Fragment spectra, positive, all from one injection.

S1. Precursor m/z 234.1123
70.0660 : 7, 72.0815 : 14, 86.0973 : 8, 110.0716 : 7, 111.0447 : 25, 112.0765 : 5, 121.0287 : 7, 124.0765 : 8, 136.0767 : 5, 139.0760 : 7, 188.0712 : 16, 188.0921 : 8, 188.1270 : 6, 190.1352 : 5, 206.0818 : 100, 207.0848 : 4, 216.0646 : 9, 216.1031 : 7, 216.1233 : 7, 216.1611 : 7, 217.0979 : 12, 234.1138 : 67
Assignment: Ion formula C13H16NO3+; adduct and structure open. Estimated probability 1.00. RT 6.2 min.
Annotated peaks: 70.0660: C4H8N+ (C9H8O3 lost) | 72.0815: C4H10N+ (C9H6O3 lost) | 86.0973: C5H12N+ (C8H4O3 lost) | 111.0447: C6H7O2+ (C7H9NO lost) | 112.0765: C6H10NO+ (C7H6O2 lost) | 121.0287: C7H5O2+ (C6H11NO lost) | 124.0765: C7H10NO+ (C6H6O2 lost) | 136.0767: C8H10NO+ (C5H6O2 lost) | 139.0760: C8H11O2+ (C5H5NO lost) | 188.0712: C11H10NO2+ (C2H6O lost) | 206.0818: C11H12NO3+ (C2H4 lost) | 216.1031: C13H14NO2+ (H2O lost) | 234.1138: C13H16NO3+ precursor

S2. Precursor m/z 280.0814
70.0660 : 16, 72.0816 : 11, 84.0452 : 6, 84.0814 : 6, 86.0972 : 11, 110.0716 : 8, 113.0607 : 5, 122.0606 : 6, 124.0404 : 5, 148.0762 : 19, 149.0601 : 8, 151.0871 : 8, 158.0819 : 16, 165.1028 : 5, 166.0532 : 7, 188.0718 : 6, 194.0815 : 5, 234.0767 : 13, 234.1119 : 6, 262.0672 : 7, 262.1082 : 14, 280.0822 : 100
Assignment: Ion formula C13H14NO6+; adduct and structure open. Another ion of the same compound would help confirm this. Estimated probability 0.94. RT 6.2 min.
Annotated peaks: 70.0660: C4H8N+ | 84.0452: C4H6NO+ (C9H8O5 lost) | 84.0814: C5H10N+ (C8H4O6 lost) | 113.0607: C6H9O2+ (C7H5NO4 lost) | 122.0606: C7H8NO+ (C6H6O5 lost) | 124.0404: C6H6NO2+ (C7H8O4 lost) | 148.0762: C9H10NO+ (C4H4O5 lost) | 149.0601: C9H9O2+ (C4H5NO4 lost) | 188.0718: C11H10NO2+ (C2H4O4 lost) | 194.0815: C10H12NO3+ (C3H2O3 lost) | 234.0767: C12H12NO4+ (CH2O2 lost) | 280.0822: C13H14NO6+ precursor

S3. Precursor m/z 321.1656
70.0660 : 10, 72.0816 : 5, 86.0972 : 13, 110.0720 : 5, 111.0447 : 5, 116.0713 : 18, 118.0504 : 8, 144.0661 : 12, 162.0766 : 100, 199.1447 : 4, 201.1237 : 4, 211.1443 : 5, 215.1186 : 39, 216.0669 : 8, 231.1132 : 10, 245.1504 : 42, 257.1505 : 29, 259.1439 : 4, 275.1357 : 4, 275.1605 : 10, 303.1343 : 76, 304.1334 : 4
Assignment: Likely formula C13H24N2O7 ([M+H]+, ion C13H25N2O7+). Class: Carboxylic acids and derivatives. Estimated probability 0.98. RT 6.2 min.
Annotated peaks: 70.0660: C4H8N+ | 72.0816: C4H10N+ | 86.0972: C5H12N+ | 111.0447: C6H7O2+ | 116.0713: C5H10NO2+ | 118.0504: C4H8NO3+ | 144.0661: C6H10NO3+ (C7H15NO4 lost) | 162.0766: C6H12NO4+ (C7H13NO3 lost) | 199.1447: C10H19N2O2+ (C3H6O5 lost) | 201.1237: C9H17N2O3+ (C4H8O4 lost) | 211.1443: C11H19N2O2+ (C2H6O5 lost) | 231.1132: C13H15N2O2+ (H10O5 lost) | 245.1504: C11H21N2O4+ (C2H4O3 lost) | 257.1505: C12H21N2O4+ (CH2O2 + H2O lost) | 275.1605: C12H23N2O5+ (CH2O2 lost)

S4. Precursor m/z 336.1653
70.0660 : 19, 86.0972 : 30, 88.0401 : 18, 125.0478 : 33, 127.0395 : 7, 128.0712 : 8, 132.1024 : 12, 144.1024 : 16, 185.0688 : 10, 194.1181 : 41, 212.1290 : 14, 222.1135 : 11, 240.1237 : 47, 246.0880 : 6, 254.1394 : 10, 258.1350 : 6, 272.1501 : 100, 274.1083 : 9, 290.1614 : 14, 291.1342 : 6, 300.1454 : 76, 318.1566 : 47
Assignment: Likely formula C14H25NO8 ([M+H]+, ion C14H26NO8+). Class: Carboxylic acids and derivatives. Estimated probability 0.99. RT 6.2 min.
Annotated peaks: 70.0660: C4H8N+ | 86.0972: C5H12N+ | 88.0401: C3H6NO2+ | 125.0478: C6H7NO2+• | 127.0395: C6H7O3+ | 128.0712: C6H10NO2+ | 132.1024: C6H14NO2+ | 144.1024: C7H14NO2+ (C7H12O6 lost) | 194.1181: C11H16NO2+ (C3H10O6 lost) | 212.1290: C11H18NO3+ (C3H8O5 lost) | 222.1135: C12H16NO3+ (C2H10O5 lost) | 240.1237: C12H18NO4+ (C2H8O4 lost) | 254.1394: C13H20NO4+ (CH6O4 lost) | 258.1350: C12H20NO5+ (C2H6O3 lost) | 272.1501: C13H22NO5+ (CH2O2 + H2O lost) | 290.1614: C13H24NO6+ (CH2O2 lost) | 300.1454: C14H22NO6+ (2 H2O lost) | 318.1566: C14H24NO7+ (H2O lost)

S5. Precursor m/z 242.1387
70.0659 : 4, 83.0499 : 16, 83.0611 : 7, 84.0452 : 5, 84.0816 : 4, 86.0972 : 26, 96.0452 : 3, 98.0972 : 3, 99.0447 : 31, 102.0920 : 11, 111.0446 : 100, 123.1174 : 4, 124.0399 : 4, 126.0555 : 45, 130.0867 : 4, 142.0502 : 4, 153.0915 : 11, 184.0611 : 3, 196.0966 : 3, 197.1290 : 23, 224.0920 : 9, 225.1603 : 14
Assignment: Likely formula C12H19NO4 ([M+H]+, ion C12H20NO4+). Class: Carboxylic acids and derivatives. Estimated probability 1.00. RT 6.2 min.
Annotated peaks: 70.0659: C4H8N+ (C8H12O4 lost) | 83.0499: C5H7O+ (C7H13NO3 lost) | 84.0452: C4H6NO+ (C8H14O3 lost) | 86.0972: C5H12N+ (C7H8O4 lost) | 99.0447: C5H7O2+ (C7H13NO2 lost) | 102.0920: C5H12NO+ (C7H8O3 lost) | 111.0446: C6H7O2+ (C6H13NO2 lost) | 124.0399: C6H6NO2+ (C6H14O2 lost) | 126.0555: C6H8NO2+ (C6H12O2 lost) | 130.0867: C6H12NO2+ (C6H8O2 lost) | 142.0502: C6H8NO3+ (C6H12O lost) | 153.0915: C9H13O2+ (C3H7NO2 lost)

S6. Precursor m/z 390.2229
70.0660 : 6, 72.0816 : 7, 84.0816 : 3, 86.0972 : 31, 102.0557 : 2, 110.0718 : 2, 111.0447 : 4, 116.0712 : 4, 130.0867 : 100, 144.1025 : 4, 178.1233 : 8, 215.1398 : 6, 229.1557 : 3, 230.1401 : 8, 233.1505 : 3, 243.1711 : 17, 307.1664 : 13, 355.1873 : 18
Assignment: Ion formula C17H32N3O7+; adduct and structure open. Estimated probability 0.97. RT 6.2 min.
Annotated peaks: 70.0660: C4H8N+ | 72.0816: C4H10N+ | 86.0972: C5H12N+ | 116.0712: C5H10NO2+ | 130.0867: C6H12NO2+ | 178.1233: C11H16NO+ | 215.1398: C10H19N2O3+ (C7H13NO4 lost) | 230.1401: C11H20NO4+ (C6H12N2O3 lost) | 243.1711: C12H23N2O3+ (C5H9NO4 lost) | 307.1664: C16H23N2O4+ (CH9NO3 lost) | 355.1873: C17H27N2O6+ (H2O + NH3 lost)

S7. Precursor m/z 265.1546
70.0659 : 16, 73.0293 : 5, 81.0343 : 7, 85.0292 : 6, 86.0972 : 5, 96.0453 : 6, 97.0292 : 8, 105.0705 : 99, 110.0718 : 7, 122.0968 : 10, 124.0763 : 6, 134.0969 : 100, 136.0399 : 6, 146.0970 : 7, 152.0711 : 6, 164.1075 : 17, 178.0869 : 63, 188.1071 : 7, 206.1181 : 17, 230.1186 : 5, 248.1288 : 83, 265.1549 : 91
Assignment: Ion formula C14H21N2O3+; adduct and structure open. Estimated probability 0.98. RT 6.2 min.
Annotated peaks: 70.0659: C4H8N+ (C10H13NO3 lost) | 73.0293: C3H5O2+ (C11H16N2O lost) | 81.0343: C5H5O+ (C9H16N2O2 lost) | 85.0292: C4H5O2+ (C10H16N2O lost) | 86.0972: C5H12N+ (C9H9NO3 lost) | 96.0453: C5H6NO+ (C9H15NO2 lost) | 97.0292: C5H5O2+ (C9H16N2O lost) | 105.0705: C8H9+ (C6H12N2O3 lost) | 122.0968: C8H12N+ (C6H9NO3 lost) | 124.0763: C7H10NO+ (C7H11NO2 lost) | 134.0969: C9H12N+ (C5H9NO3 lost) | 136.0399: C7H6NO2+ (C7H15NO lost) | 146.0970: C10H12N+ (C4H9NO3 lost) | 152.0711: C8H10NO2+ (C6H11NO lost) | 164.1075: C10H14NO+ (C4H7NO2 lost) | 178.0869: C10H12NO2+ (C4H9NO lost) | 188.1071: C12H14NO+ (C2H7NO2 lost) | 206.1181: C12H16NO2+ (C2H5NO lost) | 230.1186: C14H16NO2+ (H2O + NH3 lost) | 248.1288: C14H18NO3+ (NH3 lost) | 265.1549: C14H21N2O3+ precursor

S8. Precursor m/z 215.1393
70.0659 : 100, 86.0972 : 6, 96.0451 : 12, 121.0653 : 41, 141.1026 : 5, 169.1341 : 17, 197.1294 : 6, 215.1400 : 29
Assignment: Ion formula C10H19N2O3+; adduct and structure open. Estimated probability 1.00. RT 6.2 min.
Annotated peaks: 70.0659: C4H8N+ (C6H11NO3 lost) | 86.0972: C5H12N+ (C5H7NO3 lost) | 96.0451: C5H6NO+ (C5H13NO2 lost) | 121.0653: C8H9O+ (C2H10N2O2 lost) | 141.1026: C7H13N2O+ (C3H6O2 lost) | 169.1341: C9H17N2O+ (CH2O2 lost) | 197.1294: C10H17N2O2+ (H2O lost) | 215.1400: C10H19N2O3+ precursor

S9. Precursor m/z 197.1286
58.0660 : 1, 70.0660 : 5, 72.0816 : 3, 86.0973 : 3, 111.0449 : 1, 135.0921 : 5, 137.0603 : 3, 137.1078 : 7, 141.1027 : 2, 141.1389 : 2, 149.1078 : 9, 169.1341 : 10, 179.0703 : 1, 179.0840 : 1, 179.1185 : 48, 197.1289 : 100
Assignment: Ion formula C10H17N2O2+; adduct and structure open. Estimated probability 0.99. RT 6.2 min.
Annotated peaks: 70.0660: C4H8N+ (C6H9NO2 lost) | 72.0816: C4H10N+ (C6H7NO2 lost) | 86.0973: C5H12N+ (C5H5NO2 lost) | 135.0921: C8H11N2+ (C2H6O2 lost) | 137.0603: C8H9O2+ (C2H8N2 lost) | 137.1078: C8H13N2+ (C2H4O2 lost) | 141.1027: C7H13N2O+ (C3H4O lost) | 141.1389: C8H17N2+ (C2O2 lost) | 149.1078: C9H13N2+ (CH4O2 lost) | 169.1341: C9H17N2O+ (CO lost) | 179.1185: C10H15N2O+ (H2O lost) | 197.1289: C10H17N2O2+ precursor

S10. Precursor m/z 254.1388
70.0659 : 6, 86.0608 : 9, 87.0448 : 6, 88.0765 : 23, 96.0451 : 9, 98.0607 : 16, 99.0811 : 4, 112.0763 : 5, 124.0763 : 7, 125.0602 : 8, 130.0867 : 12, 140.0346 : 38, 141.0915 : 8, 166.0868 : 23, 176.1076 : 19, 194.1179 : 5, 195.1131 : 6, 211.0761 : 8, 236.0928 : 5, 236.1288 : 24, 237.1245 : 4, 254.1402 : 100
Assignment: Likely formula C13H19NO4 ([M+H]+, ion C13H20NO4+). Estimated probability 0.93. RT 6.2 min.
Annotated peaks: 70.0659: C4H8N+ (C9H12O4 lost) | 86.0608: C4H8NO+ (C9H12O3 lost) | 87.0448: C4H7O2+ (C9H13NO2 lost) | 88.0765: C4H10NO+ (C9H10O3 lost) | 96.0451: C5H6NO+ (C8H14O3 lost) | 98.0607: C5H8NO+ (C8H12O3 lost) | 99.0811: C6H11O+ (C7H9NO3 lost) | 112.0763: C6H10NO+ (C7H10O3 lost) | 124.0763: C7H10NO+ (C6H10O3 lost) | 125.0602: C7H9O2+ (C6H11NO2 lost) | 130.0867: C6H12NO2+ (C7H8O2 lost) | 140.0346: C6H6NO3+ (C7H14O lost) | 141.0915: C8H13O2+ (C5H7NO2 lost) | 166.0868: C9H12NO2+ (C4H8O2 lost) | 176.1076: C11H14NO+ (C2H6O3 lost) | 194.1179: C11H16NO2+ (C2H4O2 lost) | 236.1288: C13H18NO3+ (H2O lost) | 254.1402: C13H20NO4+ precursor

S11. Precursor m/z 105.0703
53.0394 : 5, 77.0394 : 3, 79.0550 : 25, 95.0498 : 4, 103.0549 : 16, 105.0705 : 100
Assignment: Ion formula C8H9+; adduct and structure open. Estimated probability 1.00. RT 6.2 min.
Annotated peaks: 53.0394: C4H5+ (C4H4 lost) | 77.0394: C6H5+ (C2H4 lost) | 79.0550: C6H7+ (C2H2 lost) | 105.0705: C8H9+ precursor

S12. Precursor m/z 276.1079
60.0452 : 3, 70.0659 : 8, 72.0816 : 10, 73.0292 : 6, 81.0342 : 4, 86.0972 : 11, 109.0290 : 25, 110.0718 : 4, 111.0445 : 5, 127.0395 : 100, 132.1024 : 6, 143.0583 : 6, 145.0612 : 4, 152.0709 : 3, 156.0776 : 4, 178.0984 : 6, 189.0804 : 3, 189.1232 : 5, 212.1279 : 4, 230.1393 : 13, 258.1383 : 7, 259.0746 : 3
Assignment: Ion formula C11H18NO7+; adduct and structure open. Estimated probability 0.97. RT 6.2 min.
Annotated peaks: 73.0292: C3H5O2+ | 81.0342: C5H5O+ (C6H13NO6 lost) | 109.0290: C6H5O2+ (C5H13NO5 lost) | 111.0445: C6H7O2+ (C5H11NO5 lost) | 127.0395: C6H7O3+ (C5H11NO4 lost)

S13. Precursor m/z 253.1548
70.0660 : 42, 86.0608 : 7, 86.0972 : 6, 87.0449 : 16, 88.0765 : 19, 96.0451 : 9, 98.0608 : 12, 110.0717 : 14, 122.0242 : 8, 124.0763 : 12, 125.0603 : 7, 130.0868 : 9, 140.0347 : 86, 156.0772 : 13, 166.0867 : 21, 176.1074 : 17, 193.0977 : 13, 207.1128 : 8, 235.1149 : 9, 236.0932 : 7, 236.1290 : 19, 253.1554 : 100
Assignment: Tentative composition C13H21N2O3+. Another ion of the same compound would help confirm this. Estimated probability 0.64. RT 6.2 min.
Annotated peaks: 70.0660: C4H8N+ (C9H13NO3 lost) | 86.0608: C4H8NO+ (C9H13NO2 lost) | 86.0972: C5H12N+ (C8H9NO3 lost) | 87.0449: C4H7O2+ (C9H14N2O lost) | 88.0765: C4H10NO+ (C9H11NO2 lost) | 96.0451: C5H6NO+ (C8H15NO2 lost) | 98.0608: C5H8NO+ (C8H13NO2 lost) | 122.0242: C6H4NO2+ (C7H17NO lost) | 124.0763: C7H10NO+ (C6H11NO2 lost) | 125.0603: C7H9O2+ (C6H12N2O lost) | 130.0868: C6H12NO2+ (C7H9NO lost) | 140.0347: C6H6NO3+ (C7H15N lost) | 166.0867: C9H12NO2+ (C4H9NO lost) | 176.1074: C11H14NO+ (C2H7NO2 lost) | 193.0977: C10H13N2O2+ (C3H8O lost) | 207.1128: C11H15N2O2+ (C2H6O lost) | 236.1290: C13H18NO3+ (NH3 lost) | 253.1554: C13H21N2O3+ precursor

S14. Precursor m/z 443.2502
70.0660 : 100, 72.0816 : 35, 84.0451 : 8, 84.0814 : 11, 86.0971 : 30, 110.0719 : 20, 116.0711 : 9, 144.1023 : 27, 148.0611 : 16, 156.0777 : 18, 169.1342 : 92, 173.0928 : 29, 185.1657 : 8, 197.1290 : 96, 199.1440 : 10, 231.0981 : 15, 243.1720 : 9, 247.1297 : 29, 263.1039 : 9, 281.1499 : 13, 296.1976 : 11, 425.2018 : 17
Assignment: Likely formula C20H34N4O7 ([M+H]+, ion C20H35N4O7+). Estimated probability 0.98. RT 6.2 min.
Annotated peaks: 70.0660: C4H8N+ | 72.0816: C4H10N+ | 84.0451: C4H6NO+ | 84.0814: C5H10N+ | 86.0971: C5H12N+ | 110.0719: C5H8N3+ | 116.0711: C5H10NO2+ | 144.1023: C7H14NO2+ | 148.0611: C5H10NO4+ | 156.0777: C6H10N3O2+ | 169.1342: C9H17N2O+ | 173.0928: C7H13N2O3+ | 185.1657: C10H21N2O+ | 197.1290: C10H17N2O2+ | 231.0981: C9H15N2O5+ | 243.1720: C12H23N2O3+ | 247.1297: C10H19N2O5+ (C10H16N2O2 lost) | 281.1499: C14H21N2O4+ (C6H14N2O3 lost) | 296.1976: C15H26N3O3+ (C5H9NO4 lost)

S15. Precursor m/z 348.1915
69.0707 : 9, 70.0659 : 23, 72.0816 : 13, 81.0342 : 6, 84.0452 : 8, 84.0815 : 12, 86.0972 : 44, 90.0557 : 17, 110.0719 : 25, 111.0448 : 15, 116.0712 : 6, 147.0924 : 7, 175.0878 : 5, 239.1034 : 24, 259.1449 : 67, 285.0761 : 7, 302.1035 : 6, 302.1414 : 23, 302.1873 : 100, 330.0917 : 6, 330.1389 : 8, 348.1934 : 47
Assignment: Tentative composition C18H26N3O4+. Estimated probability 0.84. RT 6.3 min.
Annotated peaks: 69.0707: C5H9+ | 70.0659: C4H8N+ | 72.0816: C4H10N+ | 81.0342: C5H5O+ | 84.0452: C4H6NO+ | 84.0815: C5H10N+ | 86.0972: C5H12N+ | 90.0557: C3H8NO2+ | 110.0719: C5H8N3+ | 111.0448: C6H7O2+ | 116.0712: C5H10NO2+ | 147.0924: C9H11N2+ | 175.0878: C10H11N2O+ (C8H15NO3 lost) | 239.1034: C11H15N2O4+ (C7H11N lost) | 259.1449: C15H19N2O2+ (C3H7NO2 lost) | 302.1873: C17H24N3O2+ (CH2O2 lost) | 348.1934: C18H26N3O4+ precursor

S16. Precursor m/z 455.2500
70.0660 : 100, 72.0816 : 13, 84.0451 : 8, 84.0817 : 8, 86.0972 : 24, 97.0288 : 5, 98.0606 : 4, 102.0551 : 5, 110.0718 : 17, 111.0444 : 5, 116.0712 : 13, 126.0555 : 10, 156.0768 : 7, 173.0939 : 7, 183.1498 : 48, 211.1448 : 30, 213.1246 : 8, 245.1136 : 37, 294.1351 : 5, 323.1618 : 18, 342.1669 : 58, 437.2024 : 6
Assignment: Likely formula C21H34N4O7 ([M+H]+, ion C21H35N4O7+). Class: Polypeptides. Estimated probability 1.00. RT 6.3 min.
Annotated peaks: 70.0660: C4H8N+ | 72.0816: C4H10N+ | 84.0451: C4H6NO+ | 84.0817: C5H10N+ | 86.0972: C5H12N+ | 97.0288: C5H5O2+ | 98.0606: C5H8NO+ | 102.0551: C4H8NO2+ | 110.0718: C5H8N3+ | 111.0444: C6H7O2+ | 116.0712: C5H10NO2+ | 126.0555: C6H8NO2+ | 156.0768: C6H10N3O2+ | 173.0939: C7H13N2O3+ | 183.1498: C10H19N2O+ | 211.1448: C11H19N2O2+ | 213.1246: C10H17N2O3+ | 245.1136: C10H17N2O5+ | 294.1351: C15H20NO5+ (C6H15N3O2 lost) | 323.1618: C16H23N2O5+ (C5H12N2O2 lost) | 342.1669: C15H24N3O6+ (C6H11NO lost)

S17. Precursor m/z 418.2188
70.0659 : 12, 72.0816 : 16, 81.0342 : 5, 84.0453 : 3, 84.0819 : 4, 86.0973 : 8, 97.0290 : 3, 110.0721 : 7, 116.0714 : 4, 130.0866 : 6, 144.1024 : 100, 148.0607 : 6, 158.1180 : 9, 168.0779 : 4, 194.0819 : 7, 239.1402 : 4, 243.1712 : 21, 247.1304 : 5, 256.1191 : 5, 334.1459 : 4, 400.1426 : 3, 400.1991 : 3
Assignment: Likely formula C18H31N3O8 ([M+H]+, ion C18H32N3O8+). Estimated probability 0.93. RT 6.3 min.
Annotated peaks: 70.0659: C4H8N+ | 72.0816: C4H10N+ | 81.0342: C5H5O+ | 86.0973: C5H12N+ | 110.0721: C5H8N3+ | 116.0714: C5H10NO2+ | 130.0866: C6H12NO2+ | 144.1024: C7H14NO2+ | 148.0607: C5H10NO4+ | 158.1180: C8H16NO2+ | 168.0779: C7H10N3O2+ | 194.0819: C10H12NO3+ | 243.1712: C12H23N2O3+ (C6H9NO5 lost) | 247.1304: C10H19N2O5+ (C8H13NO3 lost) | 256.1191: C12H18NO5+ (C6H14N2O3 lost)

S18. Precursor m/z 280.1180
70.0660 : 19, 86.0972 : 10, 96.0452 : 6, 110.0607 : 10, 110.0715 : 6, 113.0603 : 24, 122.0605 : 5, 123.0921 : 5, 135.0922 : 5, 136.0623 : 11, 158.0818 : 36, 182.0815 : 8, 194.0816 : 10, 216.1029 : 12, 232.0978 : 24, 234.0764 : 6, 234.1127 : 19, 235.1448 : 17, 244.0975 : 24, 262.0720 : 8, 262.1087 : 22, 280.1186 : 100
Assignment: Tentative composition C14H18NO5+. Estimated probability 0.72. RT 6.3 min.
Annotated peaks: 70.0660: C4H8N+ | 86.0972: C5H12N+ (C9H6O5 lost) | 96.0452: C5H6NO+ (C9H12O4 lost) | 110.0607: C6H8NO+ (C8H10O4 lost) | 113.0603: C6H9O2+ (C8H9NO3 lost) | 122.0605: C7H8NO+ (C7H10O4 lost) | 158.0818: C7H12NO3+ (C7H6O2 lost) | 182.0815: C9H12NO3+ (C5H6O2 lost) | 194.0816: C10H12NO3+ (C4H6O2 lost) | 216.1029: C13H14NO2+ (CH2O2 + H2O lost) | 232.0978: C13H14NO3+ (CH4O2 lost) | 234.0764: C12H12NO4+ (C2H6O lost) | 234.1127: C13H16NO3+ (CH2O2 lost) | 244.0975: C14H14NO3+ (2 H2O lost) | 262.1087: C14H16NO4+ (H2O lost) | 280.1186: C14H18NO5+ precursor

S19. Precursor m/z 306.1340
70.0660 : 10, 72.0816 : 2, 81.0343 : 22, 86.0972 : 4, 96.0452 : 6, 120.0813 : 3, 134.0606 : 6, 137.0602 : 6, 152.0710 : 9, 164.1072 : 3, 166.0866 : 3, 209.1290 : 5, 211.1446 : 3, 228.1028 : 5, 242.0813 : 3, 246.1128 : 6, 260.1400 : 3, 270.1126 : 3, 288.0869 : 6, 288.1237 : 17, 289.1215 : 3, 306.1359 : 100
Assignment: Ion formula C16H20NO5+; adduct and structure open. Estimated probability 0.95. RT 6.3 min.
Annotated peaks: 70.0660: C4H8N+ | 72.0816: C4H10N+ | 81.0343: C5H5O+ | 86.0972: C5H12N+ | 96.0452: C5H6NO+ | 120.0813: C8H10N+ (C8H10O5 lost) | 134.0606: C8H8NO+ (C8H12O4 lost) | 137.0602: C8H9O2+ (C8H11NO3 lost) | 152.0710: C8H10NO2+ (C8H10O3 lost) | 164.1072: C10H14NO+ (C6H6O4 lost) | 166.0866: C9H12NO2+ (C7H8O3 lost) | 228.1028: C14H14NO2+ (C2H6O3 lost) | 246.1128: C14H16NO3+ (C2H4O2 lost) | 288.1237: C16H18NO4+ (H2O lost) | 306.1359: C16H20NO5+ precursor

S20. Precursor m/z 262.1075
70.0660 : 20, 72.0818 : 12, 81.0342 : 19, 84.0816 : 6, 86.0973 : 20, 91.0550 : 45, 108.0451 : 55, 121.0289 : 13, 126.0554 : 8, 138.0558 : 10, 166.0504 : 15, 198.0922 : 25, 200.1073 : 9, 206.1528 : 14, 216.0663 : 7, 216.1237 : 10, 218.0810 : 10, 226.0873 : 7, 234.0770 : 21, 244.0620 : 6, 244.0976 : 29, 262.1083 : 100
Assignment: Ion formula C14H16NO4+; adduct and structure open. Estimated probability 0.98. RT 6.3 min.
Annotated peaks: 70.0660: C4H8N+ (C10H8O4 lost) | 72.0818: C4H10N+ (C10H6O4 lost) | 81.0342: C5H5O+ (C9H11NO3 lost) | 84.0816: C5H10N+ (C9H6O4 lost) | 91.0550: C7H7+ (C7H9NO4 lost) | 108.0451: C6H6NO+ (C8H10O3 lost) | 121.0289: C7H5O2+ (C7H11NO2 lost) | 126.0554: C6H8NO2+ (C8H8O2 lost) | 138.0558: C7H8NO2+ (C7H8O2 lost) | 166.0504: C8H8NO3+ (C6H8O lost) | 198.0922: C13H12NO+ (CH2O2 + H2O lost) | 200.1073: C13H14NO+ (CH2O3 lost) | 216.0663: C12H10NO3+ (C2H6O lost) | 226.0873: C14H12NO2+ (2 H2O lost) | 234.0770: C12H12NO4+ (C2H4 lost) | 244.0976: C14H14NO3+ (H2O lost) | 262.1083: C14H16NO4+ precursor

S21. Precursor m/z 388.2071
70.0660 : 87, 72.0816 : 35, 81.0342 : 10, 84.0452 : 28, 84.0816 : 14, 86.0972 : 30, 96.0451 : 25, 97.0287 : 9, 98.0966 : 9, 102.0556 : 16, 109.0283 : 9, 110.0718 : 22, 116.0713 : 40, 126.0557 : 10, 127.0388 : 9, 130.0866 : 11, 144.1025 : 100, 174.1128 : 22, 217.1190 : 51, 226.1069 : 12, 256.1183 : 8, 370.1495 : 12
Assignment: Likely formula C17H29N3O7 ([M+H]+, ion C17H30N3O7+). Class: Carboxylic acids and derivatives. Estimated probability 0.91. RT 6.3 min.
Annotated peaks: 70.0660: C4H8N+ | 72.0816: C4H10N+ | 81.0342: C5H5O+ | 84.0452: C4H6NO+ | 84.0816: C5H10N+ | 86.0972: C5H12N+ | 96.0451: C5H6NO+ | 97.0287: C5H5O2+ | 98.0966: C6H12N+ | 102.0556: C4H8NO2+ | 109.0283: C6H5O2+ | 110.0718: C5H8N3+ | 116.0713: C5H10NO2+ | 126.0557: C6H8NO2+ | 127.0388: C6H7O3+ | 130.0866: C6H12NO2+ | 144.1025: C7H14NO2+ | 174.1128: C8H16NO3+ | 217.1190: C9H17N2O4+ (C8H13NO3 lost) | 256.1183: C12H18NO5+ (C5H12N2O2 lost)

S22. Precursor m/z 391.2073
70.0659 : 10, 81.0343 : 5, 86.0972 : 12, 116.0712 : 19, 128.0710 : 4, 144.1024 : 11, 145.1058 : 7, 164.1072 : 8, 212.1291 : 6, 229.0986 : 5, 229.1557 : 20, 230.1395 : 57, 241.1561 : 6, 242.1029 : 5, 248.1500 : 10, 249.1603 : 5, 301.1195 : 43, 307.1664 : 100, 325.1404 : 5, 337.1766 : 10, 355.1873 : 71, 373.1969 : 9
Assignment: Likely formula C17H30N2O8 ([M+H]+, ion C17H31N2O8+). Class: Carboxylic acids and derivatives. Estimated probability 0.95. RT 6.3 min.
Possible structures for C17H30N2O8 [M+H]+ (probability): CC(C)CC(NCC(=O)C(O)C(O)C(O)CO)C(=O)N1CCCC1C(=O)O (in silico): 15% | other: 85%
Annotated peaks: 70.0659: C4H8N+ | 81.0343: C5H5O+ | 86.0972: C5H12N+ | 116.0712: C5H10NO2+ | 128.0710: C6H10NO2+ | 144.1024: C7H14NO2+ | 164.1072: C10H14NO+ | 212.1291: C11H18NO3+ (C6H13NO5 lost) | 229.1557: C11H21N2O3+ (C6H10O5 lost) | 230.1395: C11H20NO4+ (C6H11NO4 lost) | 241.1561: C12H21N2O3+ (C5H10O5 lost) | 242.1029: C11H16NO5+ (C6H15NO3 lost) | 248.1500: C11H22NO5+ (C6H9NO3 lost) | 249.1603: C14H21N2O2+ (C3H10O6 lost) | 307.1664: C16H23N2O4+ (CH8O4 lost) | 325.1404: C15H21N2O6+ (C2H10O2 lost) | 337.1766: C17H25N2O5+ (3 H2O lost) | 355.1873: C17H27N2O6+ (2 H2O lost)

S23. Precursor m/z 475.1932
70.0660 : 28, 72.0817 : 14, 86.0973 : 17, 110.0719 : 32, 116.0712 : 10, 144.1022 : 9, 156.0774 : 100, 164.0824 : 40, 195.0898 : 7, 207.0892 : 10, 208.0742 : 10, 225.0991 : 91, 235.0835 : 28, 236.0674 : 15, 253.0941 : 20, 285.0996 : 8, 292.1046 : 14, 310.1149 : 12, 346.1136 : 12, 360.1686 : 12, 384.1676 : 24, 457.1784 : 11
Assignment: Likely formula C21H26N6O7 ([M+H]+, ion C21H27N6O7+). Class: Polypeptides. Estimated probability 0.98. RT 6.3 min.
Annotated peaks: 70.0660: C4H8N+ | 72.0817: C4H10N+ | 86.0973: C5H12N+ | 110.0719: C5H8N3+ | 116.0712: C5H10NO2+ | 144.1022: C7H14NO2+ | 156.0774: C6H10N3O2+ | 164.0824: C8H10N3O+ | 207.0892: C9H11N4O2+ | 208.0742: C11H12O4+• | 225.0991: C9H13N4O3+ | 235.0835: C10H11N4O3+ | 236.0674: C10H10N3O4+ | 253.0941: C10H13N4O4+ | 285.0996: C14H13N4O3+ (C7H14N2O4 lost) | 292.1046: C12H14N5O4+ (C9H13NO3 lost) | 310.1149: C12H16N5O5+ (C9H11NO2 lost) | 360.1686: C17H22N5O4+ (C4H5NO3 lost) | 384.1676: C19H22N5O4+ (C2H5NO3 lost)

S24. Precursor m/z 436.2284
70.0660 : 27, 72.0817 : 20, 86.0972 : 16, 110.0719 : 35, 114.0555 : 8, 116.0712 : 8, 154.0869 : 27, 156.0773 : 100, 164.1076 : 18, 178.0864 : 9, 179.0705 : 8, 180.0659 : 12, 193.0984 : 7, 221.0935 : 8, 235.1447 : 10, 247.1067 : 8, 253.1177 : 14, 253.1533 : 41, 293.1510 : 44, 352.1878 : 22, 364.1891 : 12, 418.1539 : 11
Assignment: Ion formula C18H34N3O9+; adduct and structure open. Another ion of the same compound would help confirm this. Estimated probability 0.91. RT 6.3 min.
Annotated peaks: 70.0660: C4H8N+ | 72.0817: C4H10N+ | 86.0972: C5H12N+ | 110.0719: C5H8N3+ | 114.0555: C5H8NO2+ | 116.0712: C5H10NO2+ | 154.0869: C8H12NO2+ | 156.0773: C6H10N3O2+ | 164.1076: C10H14NO+ | 178.0864: C10H12NO2+ | 179.0705: C10H11O3+ | 180.0659: C9H10NO3+ | 193.0984: C10H13N2O2+ | 221.0935: C11H13N2O3+ | 235.1447: C13H19N2O2+ | 293.1510: C15H21N2O4+ (C3H13NO5 lost) | 352.1878: C17H26N3O5+ (CH8O4 lost) | 364.1891: C18H26N3O5+ (H8O4 lost)

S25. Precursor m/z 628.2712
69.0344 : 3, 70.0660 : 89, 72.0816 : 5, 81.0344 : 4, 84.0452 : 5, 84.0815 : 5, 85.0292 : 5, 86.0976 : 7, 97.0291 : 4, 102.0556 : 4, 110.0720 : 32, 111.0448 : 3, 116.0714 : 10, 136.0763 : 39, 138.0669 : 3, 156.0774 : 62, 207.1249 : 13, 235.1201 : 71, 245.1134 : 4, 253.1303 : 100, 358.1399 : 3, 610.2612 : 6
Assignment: Likely formula C29H37N7O9 ([M+H]+, ion C29H38N7O9+). Estimated probability 0.98. RT 6.3 min.
Annotated peaks: 70.0660: C4H8N+ | 72.0816: C4H10N+ | 81.0344: C5H5O+ | 84.0452: C4H6NO+ | 84.0815: C5H10N+ | 85.0292: C4H5O2+ | 86.0976: C5H12N+ | 102.0556: C4H8NO2+ | 110.0720: C5H8N3+ | 116.0714: C5H10NO2+ | 136.0763: C8H10NO+ | 156.0774: C6H10N3O2+ | 207.1249: C10H15N4O+ | 235.1201: C11H15N4O2+

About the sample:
Source given for the study: cereal vinegar sediment (food)
Mass spectrometer: Q Exactive HF-X
Sample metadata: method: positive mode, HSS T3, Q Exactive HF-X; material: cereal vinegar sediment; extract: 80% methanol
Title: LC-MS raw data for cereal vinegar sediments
